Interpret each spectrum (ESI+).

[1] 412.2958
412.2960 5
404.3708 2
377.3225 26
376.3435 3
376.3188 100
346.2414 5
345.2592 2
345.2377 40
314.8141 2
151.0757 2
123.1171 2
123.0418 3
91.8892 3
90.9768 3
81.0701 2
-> Not annotated. RT 6.5 min.

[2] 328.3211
328.3206 8 C20H42NO2+ (precursor)
317.7514 7
263.8900 7
253.9415 6
181.0842 6
146.1902 5
109.1015 6 C8H13+
105.9526 5
97.0648 6 C6H9O+
95.0855 7 C7H11+
91.8879 5
90.9767 18
90.0914 100 C4H12NO+
84.0661 5
81.0700 5 C6H9+
72.0810 25 C4H10N+
69.0703 10 C5H9+
68.9859 5
57.0703 6 C4H9+
55.0547 5 C4H7+
53.9088 4
-> Likely formula C20H41NO2 ([M+H]+, ion C20H42NO2+). RT 6.5 min.

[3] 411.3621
411.3625 20 C29H47O+ (precursor)
345.2382 32
217.1953 22 C16H25+ (loss of C13H22O)
203.1798 36 C15H23+
201.1644 21 C15H21+
191.1799 28 C14H23+
189.1643 36 C14H21+
177.1642 34 C13H21+
175.1484 39 C13H19+
163.1483 30 C12H19+
161.1326 35 C12H17+
149.1327 28 C11H17+
147.1172 32 C11H15+
135.1172 37 C10H15+
133.1016 33 C10H13+
123.1171 31 C9H15+
121.1015 47 C9H13+
119.0858 32 C9H11+
109.1014 91 C8H13+
107.0857 34 C8H11+
95.0856 100 C7H11+
81.0701 34 C6H9+
-> Level 3: related to the [M+H-H2O]+ ion of Ursolic acid, CC1CCC2(C(=O)O)CCC3(C)C(=CCC4C5(C)CCC(O)C(C)(C)C5CCC43C)C2C1C, with -CO (-27.9949 Da). Ion formula C29H47O+. The link is tentative. RT 6.7 min.

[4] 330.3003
313.2742 15 C19H37O3+ (loss of NH3)
300.2622 15
299.2581 100 C18H35O3+ (loss of CH5N)
263.2375 23 C18H31O+ (loss of CH9NO2)
253.2528 13 C17H33O+ (loss of C2H7NO2)
245.2265 37 C18H29+ (loss of CH11NO3)
161.1326 13 C12H17+ (loss of C7H23NO3)
141.1278 52 C9H17O+ (loss of C10H23NO2)
133.1017 11 C10H13+ (loss of C9H27NO3)
123.1171 40 C9H15+
121.1016 23 C9H13+
111.1172 22 C8H15+
109.1014 35 C8H13+
107.0858 17 C8H11+
97.1012 50 C7H13+
95.0856 50 C7H11+
83.0856 51 C6H11+
81.0701 70 C6H9+
71.0859 59 C5H11+
69.0702 49 C5H9+
67.0545 12 C5H7+
57.0704 65 C4H9+
-> Composition C19H40NO3+; not identified further. RT 6.9 min.

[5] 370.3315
355.0705 3
285.0099 5
184.8893 14
147.1169 3
133.1057 5
132.1022 62 C6H14NO2+
95.0856 4 C7H11+
91.0574 10
90.9766 4
87.0999 5
86.0965 100 C5H12N+
85.1013 4 C6H13+
83.0856 2 C6H11+
81.0701 3 C6H9+
73.0471 5
71.0858 5
69.0702 3
67.0546 3
57.0704 4
-> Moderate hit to Leu-C16:0, CCCCCCCCCCCCCCCC(=O)NC(CC(C)C)C(=O)O; C22H43NO3 as [M+H]+. The formula is firmer than the structure. Chain, branch and double-bond positions are not determined. RT 6.9 min.

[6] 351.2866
351.2874 100 C20H40NaO3+ (precursor)
311.2949 9 C20H39O2+ (loss of HNaO)
265.2525 23 C18H33O+ (loss of C2H7NaO2)
247.2421 26 C18H31+ (loss of C2H9NaO3)
151.0969 10
149.1328 15 C11H17+
135.1171 21 C10H15+
121.1014 14 C9H13+
111.1170 9 C8H15+
109.1014 18 C8H13+
107.0857 14 C8H11+
97.1014 18 C7H13+
97.0649 9 C6H9O+
95.0856 20 C7H11+
93.0700 9 C7H9+
89.0598 10
83.0857 18 C6H11+
81.0701 23 C6H9+
71.0859 11 C5H11+
69.0703 21 C5H9+
67.0546 9 C5H7+
57.0704 10 C4H9+
-> Likely formula C20H40O3 ([M+Na]+, ion C20H40NaO3+). Another ion of the same compound would help confirm this. RT 7.0 min.

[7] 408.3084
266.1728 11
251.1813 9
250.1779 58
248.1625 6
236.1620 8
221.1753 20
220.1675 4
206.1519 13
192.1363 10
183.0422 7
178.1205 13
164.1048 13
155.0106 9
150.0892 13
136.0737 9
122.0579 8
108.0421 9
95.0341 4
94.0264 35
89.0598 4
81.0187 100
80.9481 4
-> No confident match or formula. RT 7.0 min.

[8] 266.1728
266.1728 100 C13H25NNaO3+ (precursor)
250.1799 4
247.2424 5
183.0922 4
158.9642 4
149.1327 5 C11H17+ (loss of C2H8NNaO3)
136.0622 4
135.1172 7 C10H15+ (loss of C3H10NNaO3)
123.0808 4 C8H11O+ (loss of C5H14NNaO2)
121.1015 6 C9H13+ (loss of C4H12NNaO3)
111.1169 5 C8H15+ (loss of C5H10NNaO3)
109.1014 6 C8H13+ (loss of C5H12NNaO3)
107.0857 5 C8H11+ (loss of C5H14NNaO3)
98.9842 9
97.1013 7 C7H13+ (loss of C6H12NNaO3)
95.0857 14 C7H11+ (loss of C6H14NNaO3)
90.9767 15
83.0857 16 C6H11+ (loss of C7H14NNaO3)
81.0701 8 C6H9+ (loss of C7H16NNaO3)
69.0702 12 C5H9+ (loss of C8H16NNaO3)
57.0704 4 C4H9+
55.0547 5 C4H7+
-> Composition C13H25NNaO3+; not identified further. Another ion of the same compound would help confirm this. RT 7.1 min.

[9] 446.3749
446.3756 19 C27H48N3O2+ (precursor)
430.3712 3
429.3689 16
428.3651 40 C27H46N3O+ (loss of H2O)
205.1227 13 C13H17O2+
189.0919 3
166.0942 11
165.0914 100 C10H13O2+
164.0834 45 C10H12O2+•
158.9638 3
137.0966 3
136.0889 2
123.0807 5 C8H11O+
119.0856 2
109.1016 2
109.0652 3
101.0597 3
97.0650 2
90.9766 3
83.0856 5 C6H11+
81.0701 4 C6H9+
69.0703 5 C5H9+
-> Formula only (level 4): C27H47N3O2, [M+H]+. RT 7.4 min.

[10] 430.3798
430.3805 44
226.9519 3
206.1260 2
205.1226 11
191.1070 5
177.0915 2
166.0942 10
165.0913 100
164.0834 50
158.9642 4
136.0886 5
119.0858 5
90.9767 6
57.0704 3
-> Not annotated. RT 7.6 min.

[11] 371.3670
371.3680 36 C27H47+ (precursor)
203.1796 13 C15H23+ (loss of C12H24)
191.1798 12 C14H23+ (loss of C13H24)
189.1640 15 C14H21+ (loss of C13H26)
177.1640 18 C13H21+ (loss of C14H26)
165.1641 15 C12H21+
163.1481 32 C12H19+
149.1326 54 C11H17+
137.1329 26 C10H17+
135.1173 47 C10H15+
123.1170 39 C9H15+
121.1013 36 C9H13+
111.1169 13 C8H15+
109.1013 86 C8H13+
107.0857 17 C8H11+
97.1013 28 C7H13+
95.0856 100 C7H11+
83.0857 34 C6H11+
81.0701 78 C6H9+
69.0703 35 C5H9+
67.0546 17 C5H7+
57.0704 14 C4H9+
-> Composition C27H47+; not identified further. RT 8.0 min.
